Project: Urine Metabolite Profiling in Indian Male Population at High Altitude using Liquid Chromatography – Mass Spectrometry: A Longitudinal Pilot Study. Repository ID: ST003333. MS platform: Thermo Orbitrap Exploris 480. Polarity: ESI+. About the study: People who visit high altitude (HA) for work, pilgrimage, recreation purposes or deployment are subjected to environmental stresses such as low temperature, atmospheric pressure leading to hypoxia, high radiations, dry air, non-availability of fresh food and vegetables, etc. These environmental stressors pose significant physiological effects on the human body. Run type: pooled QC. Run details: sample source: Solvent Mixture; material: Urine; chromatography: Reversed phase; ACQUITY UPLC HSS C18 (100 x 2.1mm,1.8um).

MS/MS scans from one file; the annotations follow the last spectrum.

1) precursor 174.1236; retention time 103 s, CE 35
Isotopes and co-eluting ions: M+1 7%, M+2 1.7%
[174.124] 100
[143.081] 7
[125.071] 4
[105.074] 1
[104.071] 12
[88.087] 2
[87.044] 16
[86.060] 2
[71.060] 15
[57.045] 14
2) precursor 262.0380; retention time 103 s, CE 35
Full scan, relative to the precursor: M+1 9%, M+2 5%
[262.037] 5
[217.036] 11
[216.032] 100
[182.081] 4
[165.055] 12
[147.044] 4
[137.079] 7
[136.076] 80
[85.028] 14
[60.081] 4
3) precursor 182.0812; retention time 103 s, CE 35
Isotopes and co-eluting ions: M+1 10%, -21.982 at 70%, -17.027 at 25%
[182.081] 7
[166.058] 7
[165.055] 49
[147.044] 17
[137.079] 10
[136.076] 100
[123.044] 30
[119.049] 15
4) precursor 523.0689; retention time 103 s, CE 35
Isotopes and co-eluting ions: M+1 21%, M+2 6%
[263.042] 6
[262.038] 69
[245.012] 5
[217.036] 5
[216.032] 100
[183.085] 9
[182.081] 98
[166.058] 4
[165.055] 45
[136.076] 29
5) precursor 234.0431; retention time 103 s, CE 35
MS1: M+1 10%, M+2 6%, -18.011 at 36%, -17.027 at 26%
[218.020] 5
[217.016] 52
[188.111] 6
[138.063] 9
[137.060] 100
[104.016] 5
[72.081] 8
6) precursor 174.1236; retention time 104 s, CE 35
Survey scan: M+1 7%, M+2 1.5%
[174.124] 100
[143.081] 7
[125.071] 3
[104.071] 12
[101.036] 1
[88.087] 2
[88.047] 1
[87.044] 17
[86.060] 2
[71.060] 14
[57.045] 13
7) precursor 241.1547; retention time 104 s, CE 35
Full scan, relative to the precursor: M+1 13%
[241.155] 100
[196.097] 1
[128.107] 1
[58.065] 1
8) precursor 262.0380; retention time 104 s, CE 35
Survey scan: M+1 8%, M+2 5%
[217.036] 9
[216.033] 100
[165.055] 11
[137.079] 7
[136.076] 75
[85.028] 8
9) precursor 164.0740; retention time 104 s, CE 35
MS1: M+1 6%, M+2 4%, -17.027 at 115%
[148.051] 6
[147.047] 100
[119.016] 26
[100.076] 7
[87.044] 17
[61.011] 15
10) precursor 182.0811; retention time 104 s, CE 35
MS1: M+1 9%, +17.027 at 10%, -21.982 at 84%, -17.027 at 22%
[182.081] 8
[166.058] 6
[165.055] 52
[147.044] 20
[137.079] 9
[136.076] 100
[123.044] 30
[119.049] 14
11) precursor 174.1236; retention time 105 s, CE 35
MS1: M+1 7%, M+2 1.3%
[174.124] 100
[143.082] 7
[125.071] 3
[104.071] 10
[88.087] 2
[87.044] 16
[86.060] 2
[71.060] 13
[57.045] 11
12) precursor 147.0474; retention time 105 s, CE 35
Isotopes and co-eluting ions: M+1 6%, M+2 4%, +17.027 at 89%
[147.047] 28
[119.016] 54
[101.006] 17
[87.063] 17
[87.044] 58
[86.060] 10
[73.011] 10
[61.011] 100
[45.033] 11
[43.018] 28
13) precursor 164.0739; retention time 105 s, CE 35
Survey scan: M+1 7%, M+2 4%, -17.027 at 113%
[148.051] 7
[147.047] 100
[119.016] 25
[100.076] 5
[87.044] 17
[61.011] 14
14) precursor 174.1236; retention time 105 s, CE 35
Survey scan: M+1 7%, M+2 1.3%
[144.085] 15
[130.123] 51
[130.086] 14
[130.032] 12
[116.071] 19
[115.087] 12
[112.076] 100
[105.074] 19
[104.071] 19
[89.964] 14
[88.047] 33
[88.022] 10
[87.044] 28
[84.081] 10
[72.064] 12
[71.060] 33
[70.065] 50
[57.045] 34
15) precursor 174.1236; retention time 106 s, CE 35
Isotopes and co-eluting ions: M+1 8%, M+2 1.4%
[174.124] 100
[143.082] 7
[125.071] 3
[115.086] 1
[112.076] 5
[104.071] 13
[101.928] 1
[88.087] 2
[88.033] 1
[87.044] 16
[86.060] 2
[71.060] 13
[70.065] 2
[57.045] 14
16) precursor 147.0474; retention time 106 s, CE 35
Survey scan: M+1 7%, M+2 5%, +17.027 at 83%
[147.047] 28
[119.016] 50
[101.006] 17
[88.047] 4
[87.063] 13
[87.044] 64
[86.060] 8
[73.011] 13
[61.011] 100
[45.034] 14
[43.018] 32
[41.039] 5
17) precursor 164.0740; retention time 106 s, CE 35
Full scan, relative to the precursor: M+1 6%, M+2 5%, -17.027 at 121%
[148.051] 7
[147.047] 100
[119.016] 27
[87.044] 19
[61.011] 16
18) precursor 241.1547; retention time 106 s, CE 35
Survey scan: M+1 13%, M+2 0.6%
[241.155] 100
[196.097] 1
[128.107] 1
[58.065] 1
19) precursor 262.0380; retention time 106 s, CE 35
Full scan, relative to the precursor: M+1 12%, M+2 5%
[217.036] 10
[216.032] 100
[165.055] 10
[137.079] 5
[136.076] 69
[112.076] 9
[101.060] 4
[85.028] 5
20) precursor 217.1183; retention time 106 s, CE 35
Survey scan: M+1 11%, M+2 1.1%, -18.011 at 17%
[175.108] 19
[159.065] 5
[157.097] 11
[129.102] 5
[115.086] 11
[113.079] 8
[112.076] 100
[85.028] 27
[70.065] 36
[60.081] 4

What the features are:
1 (174.1236): Likely formula C7H15N3O2 ([M+H]+, ion C7H16N3O2+). Class: Carboxylic acids and derivatives. Confidence 0.99.
Peak formulas, by exact mass: 57.045 C2H5N2+ | 71.060 C3H7N2+ | 86.060 C4H8NO+ | 87.044 C4H7O2+ | 88.087 C3H10N3+ | 104.071 C4H10NO2+ | 125.071 C6H9N2O+ | 143.081 C6H11N2O2+ | 174.124 C7H16N3O2+ precursor
Possible structures for C7H15N3O2 [M+H]+ (probability): CN=C(NC)NCCCC(=O)O (in silico): 0.21 | not listed: 0.79
2 (262.0380): Composition C9H12NO6S+; not identified further. Class: Carboxylic acids and derivatives.
Peak formulas, by exact mass: 85.028 C4H5O2+ | 136.076 C8H10NO+ | 165.055 C9H9O3+ | 182.081 C9H12NO3+ | 216.032 C8H10NO4S+ | 262.037 C9H12NO6S+ precursor
3 (182.0812): Neutral formula C9H11NO3 ([M+H]+); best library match Tyrosine, SMILES NC(Cc1ccc(O)cc1)C(=O)O. Belongs to Organic acids and derivatives / Carboxylic acids and derivatives. Co-elutes with 4, which gives this ion as a fragment: possibly formed in the source.
Peak formulas, by exact mass: 119.049 C8H7O+ | 123.044 C7H7O2+ | 136.076 C8H10NO+ | 147.044 C9H7O2+ | 165.055 C9H9O3+ | 182.081 C9H12NO3+ precursor
4 (523.0689): Composition C18H23N2O12S2+; not identified further. Class: Carboxylic acids and derivatives. Confidence 0.99.
Peak formulas, by exact mass: 136.076 C8H10NO+ | 165.055 C9H9O3+ | 182.081 C9H12NO3+ | 216.032 C8H10NO4S+ | 245.012 C9H9O6S+ | 262.038 C9H12NO6S+
5 (234.0431): Composition C8H12NO5S+; not identified further. Class: Organic sulfuric acids and derivatives. Confidence 1.00.
Peak formulas, by exact mass: 72.081 C4H10N+ | 104.016 C3H6NOS+ | 137.060 C8H9O2+ | 217.016 C8H9O5S+
6 (174.1236): Likely formula C7H15N3O2 ([M+H]+, ion C7H16N3O2+). Class: Carboxylic acids and derivatives.
Peak formulas, by exact mass: 57.045 C2H5N2+ | 71.060 C3H7N2+ | 86.060 C4H8NO+ | 87.044 C4H7O2+ | 88.087 C3H10N3+ | 104.071 C4H10NO2+ | 125.071 C6H9N2O+ | 143.081 C6H11N2O2+ | 174.124 C7H16N3O2+ precursor
Possible structures for C7H15N3O2 [M+H]+ (probability): CN=C(NC)NCCCC(=O)O (in silico): 0.21 | not listed: 0.79
7 (241.1547): Composition C12H21N2O3+; not identified further. Confidence 0.98.
Peak formulas, by exact mass: 58.065 C3H8N+ | 128.107 C7H14NO+ | 196.097 C10H14NO3+ | 241.155 C12H21N2O3+ precursor
8 (262.0380): Composition C9H12NO6S+; not identified further. Class: Carboxylic acids and derivatives. Confidence 1.00.
Peak formulas, by exact mass: 85.028 C4H5O2+ | 136.076 C8H10NO+ | 165.055 C9H9O3+ | 216.033 C8H10NO4S+
9 (164.0740): Composition C6H14NO2S+; not identified further. Class: Carboxylic acids and derivatives.
Peak formulas, by exact mass: 61.011 C2H5S+ | 87.044 C4H7O2+ | 100.076 C5H10NO+ | 119.016 C4H7O2S+ | 147.047 C6H11O2S+
10 (182.0811): [M+H]+ of Tyrosine (C9H11NO3); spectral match. NC(Cc1ccc(O)cc1)C(=O)O. Class: Organic acids and derivatives / Carboxylic acids and derivatives. May be an in-source fragment of 4.
Peak formulas, by exact mass: 119.049 C8H7O+ | 123.044 C7H7O2+ | 136.076 C8H10NO+ | 147.044 C9H7O2+ | 165.055 C9H9O3+ | 182.081 C9H12NO3+ precursor
11 (174.1236): Likely formula C7H15N3O2 ([M+H]+, ion C7H16N3O2+). Class: Carboxylic acids and derivatives.
Peak formulas, by exact mass: 57.045 C2H5N2+ | 71.060 C3H7N2+ | 86.060 C4H8NO+ | 87.044 C4H7O2+ | 88.087 C3H10N3+ | 104.071 C4H10NO2+ | 125.071 C6H9N2O+ | 143.082 C6H11N2O2+ | 174.124 C7H16N3O2+ precursor
Possible structures for C7H15N3O2 [M+H]+ (probability): CN=C(NC)NCCCC(=O)O (in silico): 0.21 | not listed: 0.79
12 (147.0474): Best ion formula, uncertain: C6H11O2S+.
Peak formulas, by exact mass: 43.018 C2H3O+ | 45.033 C2H5O+ | 61.011 C2H5S+ | 73.011 C3H5S+ | 87.044 C4H7O2+ | 101.006 C4H5OS+ | 119.016 C4H7O2S+ | 147.047 C6H11O2S+ precursor
13 (164.0739): Composition C6H14NO2S+; not identified further. Class: Carboxylic acids and derivatives.
Peak formulas, by exact mass: 61.011 C2H5S+ | 87.044 C4H7O2+ | 100.076 C5H10NO+ | 119.016 C4H7O2S+ | 147.047 C6H11O2S+
14 (174.1236): Composition C7H16N3O2+; not identified further. Class: Carboxylic acids and derivatives.
Peak formulas, by exact mass: 57.045 C2H5N2+ | 70.065 C4H8N+ | 71.060 C3H7N2+ | 84.081 C5H10N+ | 87.044 C4H7O2+ | 104.071 C4H10NO2+ | 112.076 C6H10NO+ | 115.087 C5H11N2O+ | 116.071 C5H10NO2+ | 130.086 C6H12NO2+
15 (174.1236): Likely formula C7H15N3O2 ([M+H]+, ion C7H16N3O2+). Class: Carboxylic acids and derivatives. Confidence 0.99.
Peak formulas, by exact mass: 57.045 C2H5N2+ | 70.065 C4H8N+ | 71.060 C3H7N2+ | 86.060 C4H8NO+ | 87.044 C4H7O2+ | 88.087 C3H10N3+ | 104.071 C4H10NO2+ | 112.076 C6H10NO+ | 115.086 C5H11N2O+ | 125.071 C6H9N2O+ | 143.082 C6H11N2O2+ | 174.124 C7H16N3O2+ precursor
Possible structures for C7H15N3O2 [M+H]+ (probability): CN=C(NC)NCCCC(=O)O (in silico): 0.21 | not listed: 0.79
16 (147.0474): Best ion formula, uncertain: C6H11O2S+. Confidence 0.90.
Peak formulas, by exact mass: 41.039 C3H5+ | 43.018 C2H3O+ | 45.034 C2H5O+ | 61.011 C2H5S+ | 73.011 C3H5S+ | 87.044 C4H7O2+ | 101.006 C4H5OS+ | 119.016 C4H7O2S+ | 147.047 C6H11O2S+ precursor
17 (164.0740): Composition C6H14NO2S+; not identified further. Class: Carboxylic acids and derivatives.
Peak formulas, by exact mass: 61.011 C2H5S+ | 87.044 C4H7O2+ | 119.016 C4H7O2S+ | 147.047 C6H11O2S+
18 (241.1547): Composition C12H21N2O3+; not identified further.
Peak formulas, by exact mass: 58.065 C3H8N+ | 128.107 C7H14NO+ | 196.097 C10H14NO3+ | 241.155 C12H21N2O3+ precursor
19 (262.0380): Composition C9H12NO6S+; not identified further. Class: Carboxylic acids and derivatives.
Peak formulas, by exact mass: 85.028 C4H5O2+ | 101.060 C5H9O2+ | 112.076 C6H10NO+ | 136.076 C8H10NO+ | 165.055 C9H9O3+ | 216.032 C8H10NO4S+
20 (217.1183): C9H16N2O4, seen as [M+H]+. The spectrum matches 2,5-Bis(acetylamino)pentanoic acid, O=C(O)C(CCCNC(C)=O)NC(C)=O (MSI level 2). Belongs to Carboxylic acids and derivatives.
Peak formulas, by exact mass: 60.081 C3H10N+ | 70.065 C4H8N+ | 85.028 C4H5O2+ | 112.076 C6H10NO+ | 115.086 C5H11N2O+ | 129.102 C6H13N2O+ | 157.097 C7H13N2O2+ | 159.065 C7H11O4+ | 175.108 C7H15N2O3+
